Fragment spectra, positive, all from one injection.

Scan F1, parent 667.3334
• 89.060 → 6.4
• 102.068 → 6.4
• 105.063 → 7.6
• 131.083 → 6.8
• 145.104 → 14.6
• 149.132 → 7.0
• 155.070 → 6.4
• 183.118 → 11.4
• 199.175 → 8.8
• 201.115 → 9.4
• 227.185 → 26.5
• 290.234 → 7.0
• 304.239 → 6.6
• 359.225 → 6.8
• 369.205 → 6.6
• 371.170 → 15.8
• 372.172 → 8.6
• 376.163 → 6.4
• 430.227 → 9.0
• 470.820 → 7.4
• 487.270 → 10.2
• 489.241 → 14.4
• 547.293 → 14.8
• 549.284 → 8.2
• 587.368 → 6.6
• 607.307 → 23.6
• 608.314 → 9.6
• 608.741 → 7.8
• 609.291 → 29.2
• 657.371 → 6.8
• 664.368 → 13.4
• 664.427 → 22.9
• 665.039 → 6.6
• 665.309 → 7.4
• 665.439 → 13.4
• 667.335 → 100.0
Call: Formula C37H43FN8OS ([M+H]+), rings plus double bonds: 20. No structure assigned. tR 345 s.
Peak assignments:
667.335: C37H44FN8OS+ (precursor)
609.291: C34H38FN8S+ loss of C3H6O
608.314: C35H42N7OS+ loss of C2H2FN
607.307: C35H41N7OS+•
549.284: C32H34FN8+ loss of C5H10OS
372.172: C28H22N+
227.185: C11H23N4O+
183.118: C11H16FO+
145.104: C8H17S+

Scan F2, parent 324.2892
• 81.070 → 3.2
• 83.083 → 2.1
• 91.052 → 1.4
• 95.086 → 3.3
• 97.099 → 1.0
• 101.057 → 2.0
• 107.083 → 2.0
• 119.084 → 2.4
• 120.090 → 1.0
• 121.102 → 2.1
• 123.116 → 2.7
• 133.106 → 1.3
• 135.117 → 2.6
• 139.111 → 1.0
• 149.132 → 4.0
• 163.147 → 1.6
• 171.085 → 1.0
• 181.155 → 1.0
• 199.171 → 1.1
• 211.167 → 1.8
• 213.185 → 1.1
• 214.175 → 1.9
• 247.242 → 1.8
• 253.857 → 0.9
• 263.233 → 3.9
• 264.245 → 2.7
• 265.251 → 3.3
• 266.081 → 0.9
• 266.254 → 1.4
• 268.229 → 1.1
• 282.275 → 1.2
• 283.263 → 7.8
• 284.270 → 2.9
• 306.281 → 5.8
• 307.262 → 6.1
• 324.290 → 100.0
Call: Composition C20H38NO2+; not identified further. (p = 1.00). tR 392 s.
Peak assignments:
324.290: C20H38NO2+ (precursor)
307.262: C20H35O2+ loss of NH3
283.263: C18H35O2+ loss of C2H3N
265.251: C18H33O+ loss of C2H5NO
247.242: C18H31+ loss of C2H7NO2
213.185: C13H25O2+ loss of C7H13N
211.167: C13H23O2+ loss of C7H15N
163.147: C12H19+ loss of C8H19NO2
149.132: C11H17+ loss of C9H21NO2
139.111: C9H15O+ loss of C11H23NO
135.117: C10H15+ loss of C10H23NO2
123.116: C9H15+
95.086: C7H11+
81.070: C6H9+

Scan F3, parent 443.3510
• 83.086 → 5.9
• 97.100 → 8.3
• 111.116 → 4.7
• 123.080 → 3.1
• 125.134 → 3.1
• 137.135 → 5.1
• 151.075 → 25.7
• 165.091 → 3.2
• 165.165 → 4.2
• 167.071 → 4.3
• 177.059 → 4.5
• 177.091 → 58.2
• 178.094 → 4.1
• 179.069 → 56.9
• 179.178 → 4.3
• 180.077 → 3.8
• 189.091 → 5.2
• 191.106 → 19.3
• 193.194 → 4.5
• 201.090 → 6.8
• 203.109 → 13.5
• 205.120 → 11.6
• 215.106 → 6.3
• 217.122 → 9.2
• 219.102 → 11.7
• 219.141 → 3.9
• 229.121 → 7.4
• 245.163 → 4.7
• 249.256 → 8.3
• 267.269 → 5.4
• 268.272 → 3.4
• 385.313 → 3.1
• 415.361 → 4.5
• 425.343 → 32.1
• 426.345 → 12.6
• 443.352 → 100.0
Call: Composition C29H47O3+; not identified further. (p = 0.97). tR 515 s.
Peak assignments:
443.352: C29H47O3+ (precursor)
249.256: C18H33+ loss of C11H14O3
229.121: C15H17O2+
219.102: C13H15O3+
217.122: C14H17O2+
215.106: C14H15O2+
205.120: C13H17O2+
201.090: C13H13O2+
193.194: C14H25+
191.106: C12H15O2+
189.091: C12H13O2+
179.178: C13H23+
179.069: C10H11O3+
177.091: C11H13O2+
151.075: C9H11O2+
123.080: C8H11O+
111.116: C8H15+
97.100: C7H13+
83.086: C6H11+

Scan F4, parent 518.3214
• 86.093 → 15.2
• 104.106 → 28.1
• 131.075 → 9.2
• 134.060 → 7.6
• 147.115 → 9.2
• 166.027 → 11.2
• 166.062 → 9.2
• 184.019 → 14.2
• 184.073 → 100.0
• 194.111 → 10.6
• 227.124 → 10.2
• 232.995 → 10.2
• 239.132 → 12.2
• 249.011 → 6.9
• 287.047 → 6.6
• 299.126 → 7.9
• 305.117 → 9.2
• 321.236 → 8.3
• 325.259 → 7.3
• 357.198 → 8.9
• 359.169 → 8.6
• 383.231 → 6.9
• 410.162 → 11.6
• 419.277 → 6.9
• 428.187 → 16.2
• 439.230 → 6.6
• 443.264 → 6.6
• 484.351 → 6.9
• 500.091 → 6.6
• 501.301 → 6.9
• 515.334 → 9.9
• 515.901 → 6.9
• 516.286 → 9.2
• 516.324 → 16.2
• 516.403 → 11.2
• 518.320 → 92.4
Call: LPC 18:3, C26H48NO7P, [M+H]+; lysophosphatidylcholine by its class-specific fragments. tR 325 s.
Peak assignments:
518.320: C26H49NO7P+ (precursor)
383.231: C21H36O4P+ loss of C5H13NO3
184.073: C5H15NO4P+
166.062: C5H13NO3P+
166.027: C4H9NO4P+
134.060: C8H8NO+
104.106: C5H14NO+

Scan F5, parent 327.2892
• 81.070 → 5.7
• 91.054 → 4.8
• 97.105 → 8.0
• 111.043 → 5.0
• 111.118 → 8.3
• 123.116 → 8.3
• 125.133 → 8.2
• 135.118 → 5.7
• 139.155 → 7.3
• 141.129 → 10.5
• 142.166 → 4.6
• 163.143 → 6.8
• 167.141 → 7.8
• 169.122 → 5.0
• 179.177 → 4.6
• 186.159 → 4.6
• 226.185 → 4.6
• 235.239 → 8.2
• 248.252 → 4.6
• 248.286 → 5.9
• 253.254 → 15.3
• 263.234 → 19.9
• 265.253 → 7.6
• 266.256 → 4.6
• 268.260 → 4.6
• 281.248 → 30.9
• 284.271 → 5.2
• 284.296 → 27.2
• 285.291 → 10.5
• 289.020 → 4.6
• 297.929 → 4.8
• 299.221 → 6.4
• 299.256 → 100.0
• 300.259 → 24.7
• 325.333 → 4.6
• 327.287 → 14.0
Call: Composition C20H39O3+; not identified further. (p = 0.90). tR 467 s.
Peak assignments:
327.287: C20H39O3+ (precursor)
299.256: C18H35O3+ loss of C2H4
281.248: C18H33O2+ loss of C2H6O
265.253: C18H33O+ loss of C2H6O2
169.122: C10H17O2+ loss of C10H22O
125.133: C9H17+
123.116: C9H15+
111.043: C6H7O2+
91.054: C7H7+
81.070: C6H9+

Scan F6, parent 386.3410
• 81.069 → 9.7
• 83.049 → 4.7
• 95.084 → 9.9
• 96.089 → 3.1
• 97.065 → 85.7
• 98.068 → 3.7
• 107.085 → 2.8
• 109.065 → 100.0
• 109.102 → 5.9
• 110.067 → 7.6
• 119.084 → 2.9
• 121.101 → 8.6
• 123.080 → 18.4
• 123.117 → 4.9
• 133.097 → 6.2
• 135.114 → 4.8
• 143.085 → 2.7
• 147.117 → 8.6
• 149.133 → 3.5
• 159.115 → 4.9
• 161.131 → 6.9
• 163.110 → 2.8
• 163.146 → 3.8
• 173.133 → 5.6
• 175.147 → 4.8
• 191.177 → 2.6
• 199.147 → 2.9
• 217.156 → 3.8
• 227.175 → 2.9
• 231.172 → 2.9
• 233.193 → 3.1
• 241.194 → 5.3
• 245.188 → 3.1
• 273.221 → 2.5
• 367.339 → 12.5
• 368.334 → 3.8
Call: Composition C26H44NO+; not identified further. (p = 0.99). tR 568 s.
Peak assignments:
241.194: C18H25+ loss of C8H19NO
175.147: C13H19+
161.131: C12H17+
159.115: C12H15+
147.117: C11H15+
123.117: C9H15+
123.080: C8H11O+
121.101: C9H13+
109.065: C7H9O+
97.065: C6H9O+
95.084: C7H11+
83.049: C5H7O+
81.069: C6H9+

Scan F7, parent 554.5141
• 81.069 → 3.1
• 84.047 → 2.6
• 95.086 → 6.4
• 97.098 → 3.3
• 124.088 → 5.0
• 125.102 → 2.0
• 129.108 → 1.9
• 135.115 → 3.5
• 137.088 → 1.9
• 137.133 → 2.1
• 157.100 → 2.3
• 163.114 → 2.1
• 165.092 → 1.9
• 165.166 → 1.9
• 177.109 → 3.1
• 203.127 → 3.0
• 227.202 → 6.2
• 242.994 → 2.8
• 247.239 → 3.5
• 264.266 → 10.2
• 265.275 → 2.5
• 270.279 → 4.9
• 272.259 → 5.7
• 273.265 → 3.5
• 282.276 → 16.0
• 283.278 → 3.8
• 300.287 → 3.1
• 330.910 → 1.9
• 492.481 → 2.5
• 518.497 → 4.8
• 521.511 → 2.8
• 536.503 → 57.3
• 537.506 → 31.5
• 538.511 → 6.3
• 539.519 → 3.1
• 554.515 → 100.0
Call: Likely formula C34H67NO4 ([M+H]+, ion C34H68NO4+). Likely class: Sphingolipids. (p = 0.93). tR 561 s.
Peak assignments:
554.515: C34H68NO4+ (precursor)
536.503: C34H66NO3+ loss of H2O
300.287: C18H38NO2+
282.276: C18H36NO+
272.259: C16H34NO2+
270.279: C17H36NO+
264.266: C18H34N+
203.127: C10H19O4+
157.100: C12H13+
95.086: C7H11+
81.069: C6H9+

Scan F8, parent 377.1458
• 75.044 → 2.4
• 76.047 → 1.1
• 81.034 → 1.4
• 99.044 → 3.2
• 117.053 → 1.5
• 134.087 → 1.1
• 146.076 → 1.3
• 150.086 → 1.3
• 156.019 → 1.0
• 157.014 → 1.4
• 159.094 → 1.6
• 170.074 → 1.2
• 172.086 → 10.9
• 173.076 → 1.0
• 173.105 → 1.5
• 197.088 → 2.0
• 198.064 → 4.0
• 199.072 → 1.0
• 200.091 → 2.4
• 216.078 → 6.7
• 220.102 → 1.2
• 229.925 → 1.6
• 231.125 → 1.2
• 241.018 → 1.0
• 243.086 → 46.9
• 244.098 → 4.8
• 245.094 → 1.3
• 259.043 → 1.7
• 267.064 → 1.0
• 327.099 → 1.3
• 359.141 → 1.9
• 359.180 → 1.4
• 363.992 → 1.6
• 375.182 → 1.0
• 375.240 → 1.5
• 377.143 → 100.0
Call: Tentative: Riboflavin (C17H20N4O6, [M+H]+), Cc1cc2nc3c(=O)[nH]c(=O)nc-3n(CC(O)C(O)C(O)CO)c2cc1C, or a close isomer. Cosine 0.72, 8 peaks. tR 156 s.
Peak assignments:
377.143: C17H21N4O6+ (precursor)
216.078: C13H12O3+•
172.086: C10H10N3+
99.044: C5H7O2+
81.034: C5H5O+
75.044: C3H7O2+

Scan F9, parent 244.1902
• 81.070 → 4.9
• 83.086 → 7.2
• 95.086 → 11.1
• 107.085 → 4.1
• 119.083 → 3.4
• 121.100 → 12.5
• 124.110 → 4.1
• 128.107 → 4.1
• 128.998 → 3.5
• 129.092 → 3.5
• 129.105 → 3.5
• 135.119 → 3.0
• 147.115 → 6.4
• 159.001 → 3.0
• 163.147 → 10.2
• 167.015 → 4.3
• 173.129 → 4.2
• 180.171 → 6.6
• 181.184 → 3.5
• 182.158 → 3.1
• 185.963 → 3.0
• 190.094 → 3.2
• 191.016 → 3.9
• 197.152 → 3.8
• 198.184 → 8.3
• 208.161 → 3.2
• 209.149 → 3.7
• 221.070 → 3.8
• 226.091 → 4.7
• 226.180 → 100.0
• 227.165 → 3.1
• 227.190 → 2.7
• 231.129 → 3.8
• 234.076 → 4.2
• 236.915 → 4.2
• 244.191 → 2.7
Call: C13H25NO3, [M+H]+: N-Undecanoylglycine or an isomer (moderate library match). CCCCCCCCCCC(=O)NCC(=O)O The spectrum does not place double bonds or branches. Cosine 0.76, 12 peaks. tR 250 s.
Peak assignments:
244.191: C13H26NO3+ (precursor)
226.180: C13H24NO2+ loss of H2O
198.184: C12H24NO+ loss of CH2O2
163.147: C12H19+ loss of CH7NO3
121.100: C9H13+ loss of C4H13NO3
107.085: C8H11+ loss of C5H15NO3
83.086: C6H11+ loss of C7H15NO3
81.070: C6H9+ loss of C7H17NO3

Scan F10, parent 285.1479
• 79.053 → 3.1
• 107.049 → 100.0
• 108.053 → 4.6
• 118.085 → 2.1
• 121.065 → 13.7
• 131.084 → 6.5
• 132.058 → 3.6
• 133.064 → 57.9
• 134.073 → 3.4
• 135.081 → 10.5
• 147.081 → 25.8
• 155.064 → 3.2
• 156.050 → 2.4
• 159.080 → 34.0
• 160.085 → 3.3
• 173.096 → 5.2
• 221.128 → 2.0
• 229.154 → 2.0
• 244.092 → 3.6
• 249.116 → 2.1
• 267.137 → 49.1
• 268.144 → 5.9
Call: C18H22O4, seen as [M+H-H2O]+. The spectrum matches Enterodiol, OCC(Cc1cccc(O)c1)C(CO)Cc1cccc(O)c1 (MSI level 2). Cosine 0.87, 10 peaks. tR 215 s.
Peak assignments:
267.137: C18H19O2+ loss of H2O
173.096: C12H13O+ loss of C6H8O2
159.080: C11H11O+ loss of C7H10O2
147.081: C10H11O+ loss of C8H10O2
135.081: C9H11O+ loss of C9H10O2
133.064: C9H9O+ loss of C9H12O2
131.084: C10H11+ loss of C8H10O3
107.049: C7H7O+ (piece *Cc1cccc(O)c1)
79.053: C6H7+

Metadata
Organism or sample type: Homo sapiens
Acquired on: maXis
Study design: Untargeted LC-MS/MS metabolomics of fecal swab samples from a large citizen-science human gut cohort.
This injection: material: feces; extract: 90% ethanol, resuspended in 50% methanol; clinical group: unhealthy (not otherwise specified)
Title: AmericanGut3K dataset
